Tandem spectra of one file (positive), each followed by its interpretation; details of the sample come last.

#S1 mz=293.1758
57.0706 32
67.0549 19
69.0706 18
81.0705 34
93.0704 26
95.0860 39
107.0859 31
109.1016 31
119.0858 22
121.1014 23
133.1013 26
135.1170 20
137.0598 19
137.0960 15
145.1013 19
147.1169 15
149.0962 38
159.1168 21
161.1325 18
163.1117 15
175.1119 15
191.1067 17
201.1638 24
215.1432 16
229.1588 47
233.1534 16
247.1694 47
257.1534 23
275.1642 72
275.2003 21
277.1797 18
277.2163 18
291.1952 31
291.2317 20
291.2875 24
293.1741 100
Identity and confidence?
Ion formula C17H25O4+; adduct and structure open. (p = 0.98). RT 593 s.
Assigned peaks: 293.1741 = precursor | 275.1642 = C17H23O3+ (loss of H2O) | 257.1534 = C17H21O2+ (loss of 2 H2O) | 247.1694 = C16H23O2+ (loss of CH2O2) | 233.1534 = C15H21O2+ (loss of C2H4O2) | 229.1588 = C16H21O+ (loss of CH2O2 + H2O) | 215.1432 = C15H19O+ (loss of C2H6O3) | 201.1638 = C15H21+ (loss of C2H4O4) | 191.1067 = C12H15O2+ | 175.1119 = C12H15O+ | 163.1117 = C11H15O+ | 161.1325 = C12H17+ | 159.1168 = C12H15+ | 149.0962 = C10H13O+ | 147.1169 = C11H15+ | 145.1013 = C11H13+ | 137.0960 = C9H13O+ | 137.0598 = C8H9O2+ | 135.1170 = C10H15+ | 133.1013 = C10H13+ | 121.1014 = C9H13+ | 119.0858 = C9H11+ | 109.1016 = C8H13+ | 107.0859 = C8H11+ | 95.0860 = C7H11+ | 93.0704 = C7H9+ | 81.0705 = C6H9+ | 69.0706 = C5H9+ | 67.0549 = C5H7+ | 57.0706 = C4H9+

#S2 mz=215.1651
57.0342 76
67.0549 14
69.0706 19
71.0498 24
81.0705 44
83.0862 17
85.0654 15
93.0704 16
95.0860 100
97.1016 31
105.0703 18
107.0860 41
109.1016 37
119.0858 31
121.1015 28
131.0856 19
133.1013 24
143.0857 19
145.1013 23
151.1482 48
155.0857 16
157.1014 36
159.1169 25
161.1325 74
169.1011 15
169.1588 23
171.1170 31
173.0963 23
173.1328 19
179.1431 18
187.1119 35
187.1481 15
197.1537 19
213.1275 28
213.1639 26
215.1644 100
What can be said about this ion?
Ion formula C12H23O3+; adduct and structure open. (p = 1.00). RT 589 s.
Assigned peaks: 215.1644 = precursor | 197.1537 = C12H21O2+ (loss of H2O) | 179.1431 = C12H19O+ (loss of 2 H2O) | 169.1588 = C11H21O+ (loss of CH2O2) | 161.1325 = C12H17+ (loss of 3 H2O) | 151.1482 = C11H19+ (loss of CH2O2 + H2O) | 145.1013 = C11H13+ (loss of CH10O3) | 133.1013 = C10H13+ (loss of C2H10O3) | 131.0856 = C10H11+ (loss of C2H12O3) | 121.1015 = C9H13+ (loss of C3H10O3) | 119.0858 = C9H11+ (loss of C3H12O3) | 109.1016 = C8H13+ | 107.0860 = C8H11+ | 105.0703 = C8H9+ | 97.1016 = C7H13+ | 95.0860 = C7H11+ | 93.0704 = C7H9+ | 85.0654 = C5H9O+ | 83.0862 = C6H11+ | 81.0705 = C6H9+ | 71.0498 = C4H7O+ | 69.0706 = C5H9+ | 67.0549 = C5H7+ | 57.0342 = C3H5O+

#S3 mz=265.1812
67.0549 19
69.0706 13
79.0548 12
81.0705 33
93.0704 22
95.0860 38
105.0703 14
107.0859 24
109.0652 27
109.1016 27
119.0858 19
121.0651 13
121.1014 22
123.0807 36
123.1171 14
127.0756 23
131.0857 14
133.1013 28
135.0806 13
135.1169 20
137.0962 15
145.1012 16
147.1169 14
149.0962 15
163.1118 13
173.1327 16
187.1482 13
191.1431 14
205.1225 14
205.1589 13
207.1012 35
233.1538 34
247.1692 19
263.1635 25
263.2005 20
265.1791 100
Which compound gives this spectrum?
Ion formula C16H25O3+; adduct and structure open. (p = 1.00). RT 587 s.
Assigned peaks: 265.1791 = precursor | 247.1692 = C16H23O2+ (loss of H2O) | 233.1538 = C15H21O2+ (loss of CH4O) | 207.1012 = C12H15O3+ (loss of C4H10) | 205.1589 = C14H21O+ (loss of C2H4O2) | 205.1225 = C13H17O2+ (loss of C3H8O) | 191.1431 = C13H19O+ (loss of C3H6O2) | 187.1482 = C14H19+ (loss of C2H6O3) | 173.1327 = C13H17+ (loss of C3H8O3) | 163.1118 = C11H15O+ | 149.0962 = C10H13O+ | 147.1169 = C11H15+ | 145.1012 = C11H13+ | 137.0962 = C9H13O+ | 135.1169 = C10H15+ | 135.0806 = C9H11O+ | 133.1013 = C10H13+ | 131.0857 = C10H11+ | 127.0756 = C7H11O2+ | 123.1171 = C9H15+ | 123.0807 = C8H11O+ | 121.1014 = C9H13+ | 121.0651 = C8H9O+ | 119.0858 = C9H11+ | 109.1016 = C8H13+ | 109.0652 = C7H9O+ | 107.0859 = C8H11+ | 105.0703 = C8H9+ | 95.0860 = C7H11+ | 93.0704 = C7H9+ | 81.0705 = C6H9+ | 79.0548 = C6H7+ | 69.0706 = C5H9+ | 67.0549 = C5H7+

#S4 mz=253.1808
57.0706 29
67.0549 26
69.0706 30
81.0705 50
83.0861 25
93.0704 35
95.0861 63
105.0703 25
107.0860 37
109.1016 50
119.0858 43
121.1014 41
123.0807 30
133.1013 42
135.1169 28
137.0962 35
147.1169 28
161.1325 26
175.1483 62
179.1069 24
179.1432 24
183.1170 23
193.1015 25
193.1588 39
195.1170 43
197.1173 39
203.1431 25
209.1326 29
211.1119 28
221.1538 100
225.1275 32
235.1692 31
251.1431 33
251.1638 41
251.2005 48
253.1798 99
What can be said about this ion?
Ion formula C15H25O3+; adduct and structure open. (p = 1.00). RT 587 s.
Assigned peaks: 253.1798 = precursor | 235.1692 = C15H23O2+ (loss of H2O) | 221.1538 = C14H21O2+ (loss of CH4O) | 203.1431 = C14H19O+ (loss of CH6O2) | 197.1173 = C11H17O3+ (loss of C4H8) | 193.1588 = C13H21O+ (loss of C2H4O2) | 183.1170 = C14H15+ (loss of CH10O3) | 179.1432 = C12H19O+ (loss of C3H6O2) | 179.1069 = C11H15O2+ (loss of C4H10O) | 175.1483 = C13H19+ (loss of C2H6O3) | 161.1325 = C12H17+ (loss of C3H8O3) | 147.1169 = C11H15+ | 137.0962 = C9H13O+ | 135.1169 = C10H15+ | 133.1013 = C10H13+ | 123.0807 = C8H11O+ | 121.1014 = C9H13+ | 119.0858 = C9H11+ | 109.1016 = C8H13+ | 107.0860 = C8H11+ | 105.0703 = C8H9+ | 95.0861 = C7H11+ | 93.0704 = C7H9+ | 83.0861 = C6H11+ | 81.0705 = C6H9+ | 69.0706 = C5H9+ | 67.0549 = C5H7+ | 57.0706 = C4H9+

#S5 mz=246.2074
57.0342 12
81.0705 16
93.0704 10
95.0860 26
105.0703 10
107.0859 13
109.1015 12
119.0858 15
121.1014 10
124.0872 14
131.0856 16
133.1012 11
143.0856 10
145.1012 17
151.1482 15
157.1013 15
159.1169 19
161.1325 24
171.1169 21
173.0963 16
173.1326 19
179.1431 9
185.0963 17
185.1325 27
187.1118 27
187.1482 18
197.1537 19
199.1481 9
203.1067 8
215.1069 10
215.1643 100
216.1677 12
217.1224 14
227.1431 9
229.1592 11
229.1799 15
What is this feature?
Likely formula C13H24O3 ([M+NH4]+, ion C13H28NO3+). (p = 0.99). RT 589 s.
Assigned peaks: 229.1799 = C13H25O3+ (loss of NH3) | 215.1643 = C12H23O3+ (loss of CH5N) | 197.1537 = C12H21O2+ (loss of CH7NO) | 179.1431 = C12H19O+ (loss of CH9NO2) | 161.1325 = C12H17+ (loss of CH11NO3) | 151.1482 = C11H19+ (loss of C2H9NO3) | 133.1012 = C10H13+ | 131.0856 = C10H11+ | 121.1014 = C9H13+ | 119.0858 = C9H11+ | 109.1015 = C8H13+ | 107.0859 = C8H11+ | 105.0703 = C8H9+ | 95.0860 = C7H11+ | 93.0704 = C7H9+ | 81.0705 = C6H9+ | 57.0342 = C3H5O+

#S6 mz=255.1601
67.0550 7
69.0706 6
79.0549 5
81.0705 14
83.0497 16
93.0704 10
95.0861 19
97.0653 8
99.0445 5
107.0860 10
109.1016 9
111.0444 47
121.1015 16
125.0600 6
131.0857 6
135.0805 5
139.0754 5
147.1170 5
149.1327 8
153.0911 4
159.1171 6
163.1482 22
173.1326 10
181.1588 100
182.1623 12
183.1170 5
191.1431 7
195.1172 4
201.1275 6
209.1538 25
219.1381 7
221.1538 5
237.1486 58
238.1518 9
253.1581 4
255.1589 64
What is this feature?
Ion formula C14H23O4+; adduct and structure open. (p = 1.00). RT 592 s.
Assigned peaks: 255.1589 = precursor | 237.1486 = C14H21O3+ (loss of H2O) | 219.1381 = C14H19O2+ (loss of 2 H2O) | 209.1538 = C13H21O2+ (loss of CH2O2) | 201.1275 = C14H17O+ (loss of 3 H2O) | 191.1431 = C13H19O+ (loss of CH2O2 + H2O) | 183.1170 = C14H15+ (loss of H8O4) | 181.1588 = C12H21O+ (loss of C2H2O3) | 173.1326 = C13H17+ (loss of CH6O4) | 163.1482 = C12H19+ (loss of C2H4O4) | 159.1171 = C12H15+ (loss of C2H8O4) | 153.0911 = C9H13O2+ | 149.1327 = C11H17+ | 147.1170 = C11H15+ | 139.0754 = C8H11O2+ | 135.0805 = C9H11O+ | 131.0857 = C10H11+ | 125.0600 = C7H9O2+ | 121.1015 = C9H13+ | 111.0444 = C6H7O2+ | 109.1016 = C8H13+ | 107.0860 = C8H11+ | 99.0445 = C5H7O2+ | 97.0653 = C6H9O+ | 95.0861 = C7H11+ | 93.0704 = C7H9+ | 83.0497 = C5H7O+ | 81.0705 = C6H9+ | 79.0549 = C6H7+ | 69.0706 = C5H9+ | 67.0550 = C5H7+

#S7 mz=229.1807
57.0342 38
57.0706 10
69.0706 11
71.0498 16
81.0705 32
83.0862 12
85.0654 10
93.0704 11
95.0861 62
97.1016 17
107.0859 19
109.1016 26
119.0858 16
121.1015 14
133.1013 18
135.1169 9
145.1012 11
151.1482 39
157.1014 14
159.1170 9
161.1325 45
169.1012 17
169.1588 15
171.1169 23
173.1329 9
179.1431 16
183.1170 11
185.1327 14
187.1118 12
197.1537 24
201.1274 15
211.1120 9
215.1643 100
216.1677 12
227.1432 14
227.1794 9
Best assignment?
Likely formula C13H24O3 ([M+H]+, ion C13H25O3+). Class: Fatty Acyls. (p = 0.94). RT 589 s.
Assigned peaks: 215.1643 = C12H23O3+ (loss of CH2) | 197.1537 = C12H21O2+ (loss of CH4O) | 179.1431 = C12H19O+ (loss of CH6O2) | 169.1588 = C11H21O+ (loss of C2H4O2) | 161.1325 = C12H17+ (loss of CH8O3) | 159.1170 = C12H15+ (loss of CH10O3) | 151.1482 = C11H19+ (loss of C2H6O3) | 145.1012 = C11H13+ (loss of C2H12O3) | 135.1169 = C10H15+ (loss of C3H10O3) | 133.1013 = C10H13+ (loss of C3H12O3) | 121.1015 = C9H13+ | 119.0858 = C9H11+ | 109.1016 = C8H13+ | 107.0859 = C8H11+ | 97.1016 = C7H13+ | 95.0861 = C7H11+ | 93.0704 = C7H9+ | 85.0654 = C5H9O+ | 83.0862 = C6H11+ | 81.0705 = C6H9+ | 71.0498 = C4H7O+ | 69.0706 = C5H9+ | 57.0706 = C4H9+ | 57.0342 = C3H5O+

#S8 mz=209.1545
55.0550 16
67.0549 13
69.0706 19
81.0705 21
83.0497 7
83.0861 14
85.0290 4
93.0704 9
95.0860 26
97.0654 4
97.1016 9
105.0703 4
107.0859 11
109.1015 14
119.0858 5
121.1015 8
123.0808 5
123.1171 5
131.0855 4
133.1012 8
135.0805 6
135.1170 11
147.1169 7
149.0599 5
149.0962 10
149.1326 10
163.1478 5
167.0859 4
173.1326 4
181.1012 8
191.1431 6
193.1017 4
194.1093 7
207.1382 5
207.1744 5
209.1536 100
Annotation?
Ion formula C13H21O2+; adduct and structure open. (p = 1.00). RT 588 s.
Assigned peaks: 209.1536 = precursor | 191.1431 = C13H19O+ (loss of H2O) | 173.1326 = C13H17+ (loss of 2 H2O) | 163.1478 = C12H19+ (loss of CH2O2) | 149.1326 = C11H17+ (loss of C2H4O2) | 149.0962 = C10H13O+ (loss of C3H8O) | 147.1169 = C11H15+ (loss of C2H6O2) | 135.1170 = C10H15+ (loss of C3H6O2) | 135.0805 = C9H11O+ (loss of C4H10O) | 133.1012 = C10H13+ (loss of C3H8O2) | 131.0855 = C10H11+ (loss of C3H10O2) | 123.1171 = C9H15+ (loss of C4H6O2) | 123.0808 = C8H11O+ (loss of C5H10O) | 121.1015 = C9H13+ (loss of C4H8O2) | 119.0858 = C9H11+ (loss of C4H10O2) | 109.1015 = C8H13+ | 107.0859 = C8H11+ | 105.0703 = C8H9+ | 97.1016 = C7H13+ | 97.0654 = C6H9O+ | 95.0860 = C7H11+ | 93.0704 = C7H9+ | 85.0290 = C4H5O2+ | 83.0861 = C6H11+ | 83.0497 = C5H7O+ | 81.0705 = C6H9+ | 69.0706 = C5H9+ | 67.0549 = C5H7+ | 55.0550 = C4H7+

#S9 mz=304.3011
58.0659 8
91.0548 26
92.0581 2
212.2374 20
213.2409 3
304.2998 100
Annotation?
Ion formula C21H38N+; adduct and structure open. (p = 1.00). RT 594 s.
Assigned peaks: 304.2998 = precursor | 212.2374 = C14H30N+ (loss of C7H8) | 91.0548 = C7H7+ | 58.0659 = C3H8N+

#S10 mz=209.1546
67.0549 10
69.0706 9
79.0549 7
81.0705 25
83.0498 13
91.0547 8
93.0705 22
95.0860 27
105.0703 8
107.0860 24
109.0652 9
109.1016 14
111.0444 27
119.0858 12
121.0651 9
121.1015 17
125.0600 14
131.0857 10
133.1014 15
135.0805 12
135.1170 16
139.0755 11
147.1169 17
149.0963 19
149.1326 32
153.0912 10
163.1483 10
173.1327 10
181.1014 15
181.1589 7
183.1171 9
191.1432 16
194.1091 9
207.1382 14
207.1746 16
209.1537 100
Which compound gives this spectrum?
Ion formula C13H21O2+; adduct and structure open. (p = 1.00) Possibly an in-source product of S6. RT 594 s.
Assigned peaks: 209.1537 = precursor | 191.1432 = C13H19O+ (loss of H2O) | 181.1589 = C12H21O+ (loss of CO) | 173.1327 = C13H17+ (loss of 2 H2O) | 163.1483 = C12H19+ (loss of CH2O2) | 153.0912 = C9H13O2+ (loss of C4H8) | 149.1326 = C11H17+ (loss of C2H4O2) | 149.0963 = C10H13O+ (loss of C3H8O) | 147.1169 = C11H15+ (loss of C2H6O2) | 139.0755 = C8H11O2+ (loss of C5H10) | 135.1170 = C10H15+ (loss of C3H6O2) | 135.0805 = C9H11O+ (loss of C4H10O) | 133.1014 = C10H13+ (loss of C3H8O2) | 131.0857 = C10H11+ (loss of C3H10O2) | 125.0600 = C7H9O2+ (loss of C6H12) | 121.1015 = C9H13+ (loss of C4H8O2) | 121.0651 = C8H9O+ (loss of C5H12O) | 119.0858 = C9H11+ (loss of C4H10O2) | 111.0444 = C6H7O2+ (loss of C7H14) | 109.1016 = C8H13+ | 109.0652 = C7H9O+ | 107.0860 = C8H11+ | 105.0703 = C8H9+ | 95.0860 = C7H11+ | 93.0705 = C7H9+ | 91.0547 = C7H7+ | 83.0498 = C5H7O+ | 81.0705 = C6H9+ | 79.0549 = C6H7+ | 69.0706 = C5H9+ | 67.0549 = C5H7+

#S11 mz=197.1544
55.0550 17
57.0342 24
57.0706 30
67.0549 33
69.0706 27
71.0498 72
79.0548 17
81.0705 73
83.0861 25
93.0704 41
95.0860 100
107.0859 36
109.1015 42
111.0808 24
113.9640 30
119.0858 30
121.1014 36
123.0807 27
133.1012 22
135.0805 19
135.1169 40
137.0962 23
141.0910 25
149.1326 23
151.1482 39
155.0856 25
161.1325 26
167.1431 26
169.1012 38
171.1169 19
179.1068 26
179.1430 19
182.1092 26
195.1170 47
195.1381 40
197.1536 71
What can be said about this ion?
Ion formula C12H21O2+; adduct and structure open. (p = 1.00). RT 590 s.
Assigned peaks: 197.1536 = precursor | 179.1430 = C12H19O+ (loss of H2O) | 167.1431 = C11H19O+ (loss of CH2O) | 161.1325 = C12H17+ (loss of 2 H2O) | 151.1482 = C11H19+ (loss of CH2O2) | 149.1326 = C11H17+ (loss of CH4O2) | 141.0910 = C8H13O2+ (loss of C4H8) | 137.0962 = C9H13O+ (loss of C3H8O) | 135.1169 = C10H15+ (loss of C2H6O2) | 135.0805 = C9H11O+ (loss of C3H10O) | 133.1012 = C10H13+ (loss of C2H8O2) | 123.0807 = C8H11O+ (loss of C4H10O) | 121.1014 = C9H13+ (loss of C3H8O2) | 119.0858 = C9H11+ (loss of C3H10O2) | 111.0808 = C7H11O+ (loss of C5H10O) | 109.1015 = C8H13+ (loss of C4H8O2) | 107.0859 = C8H11+ (loss of C4H10O2) | 95.0860 = C7H11+ | 93.0704 = C7H9+ | 83.0861 = C6H11+ | 81.0705 = C6H9+ | 79.0548 = C6H7+ | 71.0498 = C4H7O+ | 69.0706 = C5H9+ | 67.0549 = C5H7+ | 57.0706 = C4H9+ | 57.0342 = C3H5O+ | 55.0550 = C4H7+

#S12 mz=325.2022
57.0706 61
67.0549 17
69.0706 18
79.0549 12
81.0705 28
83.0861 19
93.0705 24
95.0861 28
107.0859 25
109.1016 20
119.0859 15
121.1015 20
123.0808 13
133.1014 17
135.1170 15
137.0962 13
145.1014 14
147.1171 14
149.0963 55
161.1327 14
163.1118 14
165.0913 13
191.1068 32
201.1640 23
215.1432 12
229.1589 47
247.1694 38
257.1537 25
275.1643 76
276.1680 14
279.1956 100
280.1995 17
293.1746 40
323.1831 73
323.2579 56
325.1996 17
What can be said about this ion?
Ion formula C18H29O5+; adduct and structure open. (p = 0.99). RT 592 s.
Assigned peaks: 325.1996 = precursor | 293.1746 = C17H25O4+ (loss of CH4O) | 279.1956 = C17H27O3+ (loss of CH2O2) | 275.1643 = C17H23O3+ (loss of CH6O2) | 257.1537 = C17H21O2+ (loss of CH8O3) | 247.1694 = C16H23O2+ (loss of C2H6O3) | 229.1589 = C16H21O+ (loss of C2H8O4) | 215.1432 = C15H19O+ | 201.1640 = C15H21+ | 191.1068 = C12H15O2+ | 165.0913 = C10H13O2+ | 163.1118 = C11H15O+ | 161.1327 = C12H17+ | 149.0963 = C10H13O+ | 147.1171 = C11H15+ | 145.1014 = C11H13+ | 137.0962 = C9H13O+ | 135.1170 = C10H15+ | 133.1014 = C10H13+ | 123.0808 = C8H11O+ | 121.1015 = C9H13+ | 119.0859 = C9H11+ | 109.1016 = C8H13+ | 107.0859 = C8H11+ | 95.0861 = C7H11+ | 93.0705 = C7H9+ | 83.0861 = C6H11+ | 81.0705 = C6H9+ | 79.0549 = C6H7+ | 69.0706 = C5H9+ | 67.0549 = C5H7+ | 57.0706 = C4H9+

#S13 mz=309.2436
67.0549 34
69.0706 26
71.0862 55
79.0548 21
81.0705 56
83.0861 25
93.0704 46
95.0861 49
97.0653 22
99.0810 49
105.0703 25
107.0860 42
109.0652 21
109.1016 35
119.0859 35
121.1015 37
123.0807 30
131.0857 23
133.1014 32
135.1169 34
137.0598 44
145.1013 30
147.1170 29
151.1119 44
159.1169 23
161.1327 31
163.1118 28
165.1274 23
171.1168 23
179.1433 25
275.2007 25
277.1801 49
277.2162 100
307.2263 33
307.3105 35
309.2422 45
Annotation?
Ion formula C19H33O3+; adduct and structure open. (p = 1.00). RT 594 s.
Assigned peaks: 309.2422 = precursor | 277.2162 = C18H29O2+ (loss of CH4O) | 275.2007 = C18H27O2+ (loss of CH6O) | 179.1433 = C12H19O+ | 165.1274 = C11H17O+ | 163.1118 = C11H15O+ | 161.1327 = C12H17+ | 159.1169 = C12H15+ | 151.1119 = C10H15O+ | 147.1170 = C11H15+ | 145.1013 = C11H13+ | 137.0598 = C8H9O2+ | 135.1169 = C10H15+ | 133.1014 = C10H13+ | 131.0857 = C10H11+ | 123.0807 = C8H11O+ | 121.1015 = C9H13+ | 119.0859 = C9H11+ | 109.1016 = C8H13+ | 109.0652 = C7H9O+ | 107.0860 = C8H11+ | 105.0703 = C8H9+ | 99.0810 = C6H11O+ | 97.0653 = C6H9O+ | 95.0861 = C7H11+ | 93.0704 = C7H9+ | 83.0861 = C6H11+ | 81.0705 = C6H9+ | 79.0548 = C6H7+ | 71.0862 = C5H11+ | 69.0706 = C5H9+ | 67.0549 = C5H7+

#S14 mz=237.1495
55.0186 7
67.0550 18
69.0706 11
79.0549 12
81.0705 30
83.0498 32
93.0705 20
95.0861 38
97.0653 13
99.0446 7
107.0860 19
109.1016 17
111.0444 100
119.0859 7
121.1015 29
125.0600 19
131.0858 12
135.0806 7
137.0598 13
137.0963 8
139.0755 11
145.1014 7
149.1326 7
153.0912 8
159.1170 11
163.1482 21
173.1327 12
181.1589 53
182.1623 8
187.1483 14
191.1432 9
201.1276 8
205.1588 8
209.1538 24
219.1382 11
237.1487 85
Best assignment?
Ion formula C14H21O3+; adduct and structure open. (p = 1.00). RT 592 s.
Assigned peaks: 237.1487 = precursor | 219.1382 = C14H19O2+ (loss of H2O) | 209.1538 = C13H21O2+ (loss of CO) | 201.1276 = C14H17O+ (loss of 2 H2O) | 191.1432 = C13H19O+ (loss of CH2O2) | 181.1589 = C12H21O+ (loss of C2O2) | 173.1327 = C13H17+ (loss of CH2O2 + H2O) | 163.1482 = C12H19+ (loss of C2H2O3) | 159.1170 = C12H15+ (loss of C2H6O3) | 153.0912 = C9H13O2+ (loss of C5H8O) | 149.1326 = C11H17+ (loss of C3H4O3) | 145.1014 = C11H13+ (loss of C3H8O3) | 139.0755 = C8H11O2+ (loss of C6H10O) | 137.0963 = C9H13O+ | 137.0598 = C8H9O2+ | 135.0806 = C9H11O+ | 131.0858 = C10H11+ | 125.0600 = C7H9O2+ | 121.1015 = C9H13+ | 119.0859 = C9H11+ | 111.0444 = C6H7O2+ | 109.1016 = C8H13+ | 107.0860 = C8H11+ | 99.0446 = C5H7O2+ | 97.0653 = C6H9O+ | 95.0861 = C7H11+ | 93.0705 = C7H9+ | 83.0498 = C5H7O+ | 81.0705 = C6H9+ | 79.0549 = C6H7+ | 69.0706 = C5H9+ | 67.0550 = C5H7+ | 55.0186 = C3H3O+

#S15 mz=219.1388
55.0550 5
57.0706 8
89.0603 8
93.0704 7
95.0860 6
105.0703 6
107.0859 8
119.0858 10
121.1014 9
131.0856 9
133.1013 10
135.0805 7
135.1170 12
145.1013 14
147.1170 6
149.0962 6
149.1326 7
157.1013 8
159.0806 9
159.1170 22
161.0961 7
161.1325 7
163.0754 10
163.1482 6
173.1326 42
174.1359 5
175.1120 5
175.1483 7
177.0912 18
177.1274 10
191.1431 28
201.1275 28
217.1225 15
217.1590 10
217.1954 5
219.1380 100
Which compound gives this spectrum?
Ion formula C14H19O2+; adduct and structure open. (p = 1.00). RT 591 s.
Assigned peaks: 219.1380 = precursor | 201.1275 = C14H17O+ (loss of H2O) | 191.1431 = C13H19O+ (loss of CO) | 177.1274 = C12H17O+ (loss of C2H2O) | 177.0912 = C11H13O2+ (loss of C3H6) | 175.1483 = C13H19+ (loss of CO2) | 175.1120 = C12H15O+ (loss of C2H4O) | 173.1326 = C13H17+ (loss of CH2O2) | 163.1482 = C12H19+ (loss of C2O2) | 163.0754 = C10H11O2+ (loss of C4H8) | 161.1325 = C12H17+ (loss of C2H2O2) | 161.0961 = C11H13O+ (loss of C3H6O) | 159.1170 = C12H15+ (loss of C2H4O2) | 159.0806 = C11H11O+ (loss of C3H8O) | 157.1013 = C12H13+ (loss of C2H6O2) | 149.1326 = C11H17+ (loss of C3H2O2) | 149.0962 = C10H13O+ (loss of C4H6O) | 147.1170 = C11H15+ (loss of C3H4O2) | 145.1013 = C11H13+ (loss of C3H6O2) | 135.1170 = C10H15+ (loss of C4H4O2) | 135.0805 = C9H11O+ (loss of C5H8O) | 133.1013 = C10H13+ (loss of C4H6O2) | 131.0856 = C10H11+ (loss of C4H8O2) | 121.1014 = C9H13+ (loss of C5H6O2) | 119.0858 = C9H11+ | 107.0859 = C8H11+ | 105.0703 = C8H9+ | 95.0860 = C7H11+ | 93.0704 = C7H9+ | 57.0706 = C4H9+ | 55.0550 = C4H7+

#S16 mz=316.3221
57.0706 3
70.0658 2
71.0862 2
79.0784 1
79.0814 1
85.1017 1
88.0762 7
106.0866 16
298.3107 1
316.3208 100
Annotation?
Ion formula C19H42NO2+; adduct and structure open. (p = 1.00). RT 588 s.
Assigned peaks: 316.3208 = precursor | 298.3107 = C19H40NO+ (loss of H2O) | 85.1017 = C6H13+ | 71.0862 = C5H11+ | 57.0706 = C4H9+

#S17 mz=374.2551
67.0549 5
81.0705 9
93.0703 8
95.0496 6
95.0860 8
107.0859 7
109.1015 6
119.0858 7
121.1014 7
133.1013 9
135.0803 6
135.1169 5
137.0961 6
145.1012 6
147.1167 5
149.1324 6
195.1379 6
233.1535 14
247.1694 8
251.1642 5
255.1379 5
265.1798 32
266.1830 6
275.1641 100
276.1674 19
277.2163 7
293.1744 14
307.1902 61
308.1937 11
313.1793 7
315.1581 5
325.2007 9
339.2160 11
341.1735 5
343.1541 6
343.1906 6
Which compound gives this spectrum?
Likely formula C19H32O6 ([M+NH4]+, ion C19H36NO6+). (p = 0.96). RT 590 s.
Assigned peaks: 339.2160 = C19H31O5+ (loss of H2O + NH3) | 325.2007 = C18H29O5+ (loss of CH7NO) | 307.1902 = C18H27O4+ (loss of CH9NO2) | 293.1744 = C17H25O4+ (loss of C2H11NO2) | 277.2163 = C18H29O2+ (loss of CH7NO4) | 275.1641 = C17H23O3+ (loss of C2H13NO3) | 265.1798 = C16H25O3+ | 247.1694 = C16H23O2+ | 195.1379 = C12H19O2+ | 149.1324 = C11H17+ | 147.1167 = C11H15+ | 145.1012 = C11H13+ | 137.0961 = C9H13O+ | 135.1169 = C10H15+ | 135.0803 = C9H11O+ | 133.1013 = C10H13+ | 121.1014 = C9H13+ | 119.0858 = C9H11+ | 109.1015 = C8H13+ | 107.0859 = C8H11+ | 95.0860 = C7H11+ | 95.0496 = C6H7O+ | 93.0703 = C7H9+ | 81.0705 = C6H9+ | 67.0549 = C5H7+

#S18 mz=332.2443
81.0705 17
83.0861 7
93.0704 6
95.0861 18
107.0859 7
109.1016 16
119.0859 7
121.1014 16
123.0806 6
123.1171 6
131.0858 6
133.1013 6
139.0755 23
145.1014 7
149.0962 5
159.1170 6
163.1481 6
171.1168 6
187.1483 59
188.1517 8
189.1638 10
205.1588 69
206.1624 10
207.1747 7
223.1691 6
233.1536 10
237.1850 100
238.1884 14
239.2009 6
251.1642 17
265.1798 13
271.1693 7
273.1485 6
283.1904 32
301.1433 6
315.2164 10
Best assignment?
Ion formula C17H34NO5+; adduct and structure open. (p = 1.00). RT 590 s.
Assigned peaks: 315.2164 = C17H31O5+ (loss of NH3) | 283.1904 = C16H27O4+ (loss of CH7NO) | 265.1798 = C16H25O3+ (loss of CH9NO2) | 251.1642 = C15H23O3+ (loss of C2H11NO2) | 239.2009 = C15H27O2+ (loss of C2H7NO3) | 237.1850 = C15H25O2+ (loss of C2H9NO3) | 233.1536 = C15H21O2+ (loss of C2H13NO3) | 223.1691 = C14H23O2+ | 207.1747 = C14H23O+ | 205.1588 = C14H21O+ | 189.1638 = C14H21+ | 187.1483 = C14H19+ | 171.1168 = C13H15+ | 163.1481 = C12H19+ | 159.1170 = C12H15+ | 149.0962 = C10H13O+ | 145.1014 = C11H13+ | 139.0755 = C8H11O2+ | 133.1013 = C10H13+ | 131.0858 = C10H11+ | 123.1171 = C9H15+ | 123.0806 = C8H11O+ | 121.1014 = C9H13+ | 119.0859 = C9H11+ | 109.1016 = C8H13+ | 107.0859 = C8H11+ | 95.0861 = C7H11+ | 93.0704 = C7H9+ | 83.0861 = C6H11+ | 81.0705 = C6H9+

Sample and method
Listed for the study as a whole: Synechococcus, environmental samples
Mass spectrometer: Q Exactive HF-X
Preparation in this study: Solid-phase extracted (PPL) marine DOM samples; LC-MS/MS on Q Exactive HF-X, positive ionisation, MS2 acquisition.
Method: positive mode, MS2, Q Exactive HF-X
Title: DOM Interlab-LCMS 2021 - lab 18
MassIVE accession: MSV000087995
